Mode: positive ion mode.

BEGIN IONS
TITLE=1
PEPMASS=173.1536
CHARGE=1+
89.0608 999
103.0759 966 C5H11O2+ loss of C5H10
173.1540 800 C10H21O2+ precursor
117.0912 275 C6H13O2+ loss of C4H8
104.0799 208
122.0202 137
97.0613 128
131.9221 128
101.0385 118
83.0840 114
83.0270 109
135.1061 109
153.1359 109
85.1016 104 C6H13+ loss of C4H8O2
150.0210 104
91.0565 99
134.0152 99
128.9601 95
169.9484 95
169.9897 85
131.1032 62
75.0442 57 C3H7O2+ loss of C7H14
98.9936 57
125.9644 52
END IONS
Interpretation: Ion C10H21O2+, likely [M+H]+ of C10H20O2; structure open. Retention 261 s.
Ranked candidates for C10H20O2 [M+H]+: Capric acid, CCCCCCCCCC(=O)O 30%; Methyl nonanoate, CCCCCCCCC(=O)OC 30%; not listed 40%

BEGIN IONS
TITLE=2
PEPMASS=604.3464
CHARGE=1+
166.0614 999 C7H8N3O2+
604.3466 771 C29H46N7O7+ precursor
326.2082 734
279.1461 553 C13H19N4O3+
489.2832 540
183.1494 455 C10H19N2O+
211.1448 409 C11H19N2O2+
110.0713 356 C5H8N3+
116.0703 277 C5H10NO2+
229.1550 242 C11H21N2O3+
251.1514 216 C12H19N4O2+
138.0672 210 C6H8N3O+
376.1977 197 C18H26N5O4+
490.2850 182
602.3665 169
136.0833 164
586.3379 151
327.2107 141
277.1649 131 C13H25O6+
261.1356 125 C13H17N4O2+
86.0961 121 C5H12N+
167.0647 118
164.0806 105 C6H8N6+•
280.1476 88
461.2843 73
169.1333 73 C9H17N2O+
499.2969 70
587.3408 67
184.1539 61
230.1148 59 C10H12N7+
233.1392 56
245.1264 54
185.1638 53
95.0598 48 C5H7N2+
155.0795 48
249.1669 48 C8H21N6O3+
END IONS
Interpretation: Ion C29H46N7O7+, likely [M+H]+ of C29H45N7O7; structure open. Class: Polypeptides. Retention 161 s.

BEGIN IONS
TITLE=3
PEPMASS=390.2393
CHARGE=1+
277.1553 999 C15H21N2O3+ loss of C6H11NO
188.1433 790 C13H18N+
390.2403 471 C21H32N3O4+ precursor
132.0803 389 C9H10N+
273.1601 316 C16H21N2O2+ loss of C5H11NO2
120.0814 211 C8H10N+
245.1654 208 C15H21N2O+ loss of C6H11NO3
278.1567 160
189.1439 124
86.0969 107 C5H12N+
116.0694 82
130.0640 82
274.1673 73
117.0679 65
131.0701 61 C6H11O3+
133.0843 54
117.0571 52
144.0783 49
231.1507 44
188.0726 43
143.0834 43
205.1320 42
233.1254 37
142.0700 34
119.0710 33
246.1692 32
146.0956 31
244.1280 31
105.0692 29
372.2298 29
91.0500 26
156.0986 26
118.0634 24
243.1754 24
246.0910 24
255.1714 24
END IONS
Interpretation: Tentative composition C21H32N3O4+. Retention 188 s.

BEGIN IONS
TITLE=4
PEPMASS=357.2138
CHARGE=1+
86.0965 999 C5H12N+
129.1023 857 C6H13N2O+
148.0604 803 C5H10NO4+
226.1189 791 C10H16N3O3+ loss of C6H13NO2
84.0442 573 C4H6NO+
84.0805 341 C5H10N+
339.2033 324 C16H27N4O4+ loss of H2O
130.0498 310 C5H8NO3+
102.0549 260 C4H8NO2+
261.1459 218
115.0863 218 C5H11N2O+
213.1470 207
342.2510 190
198.1241 182 C9H16N3O2+ loss of C7H13NO3
228.1712 174 C11H22N3O2+ loss of C5H7NO3
227.1436 136
183.1487 105 C10H19N2O+ loss of C6H10N2O4
325.2256 93
210.1610 92 C11H20N3O+ loss of C5H9NO4
227.1242 92
101.0709 84 C4H9N2O+
181.1351 78
322.1797 71
340.2064 66
197.1287 63 C10H17N2O2+ loss of C6H12N2O3
200.1762 62 C10H22N3O+ loss of C6H7NO4
130.1053 59
261.1760 57
294.1810 55 C15H24N3O3+ loss of CH5NO2
101.1073 55 C5H13N2+
243.1387 49
87.0998 43
309.1936 40 C15H25N4O3+ loss of CH4O2
325.1911 39
149.0629 39
311.2071 35
END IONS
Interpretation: Ion formula C16H29N4O5+; adduct and structure open. Retention 135 s.

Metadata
Study organism: Escherichia coli
MS platform: maXis 4G
Material: culture supernatant
Extract: solid-phase extraction, methanol eluate
Medium: tryptic soy broth
Project: AMG Bloom Attack
Keywords: bacteria, cultures, bloom
Repository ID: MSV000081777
